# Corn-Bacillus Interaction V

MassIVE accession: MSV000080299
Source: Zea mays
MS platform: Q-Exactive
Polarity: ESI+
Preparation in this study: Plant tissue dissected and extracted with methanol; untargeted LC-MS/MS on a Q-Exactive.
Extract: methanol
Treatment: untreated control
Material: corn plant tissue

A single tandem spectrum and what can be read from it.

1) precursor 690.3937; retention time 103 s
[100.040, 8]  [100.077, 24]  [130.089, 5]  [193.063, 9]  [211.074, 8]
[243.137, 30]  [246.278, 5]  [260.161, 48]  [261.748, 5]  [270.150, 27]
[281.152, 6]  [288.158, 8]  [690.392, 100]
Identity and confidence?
C41H49FN7O2+ fits the precursor and fragments; [M+H]+ of C41H48FN7O2. Structure not assigned.
Annotated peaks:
100.040: C4H6NO2+
100.077: C5H10NO+
193.063: C7H6FN6+
260.161: C12H18N7+
270.150: C17H20NO2+
690.392: C41H49FN7O2+ (precursor)
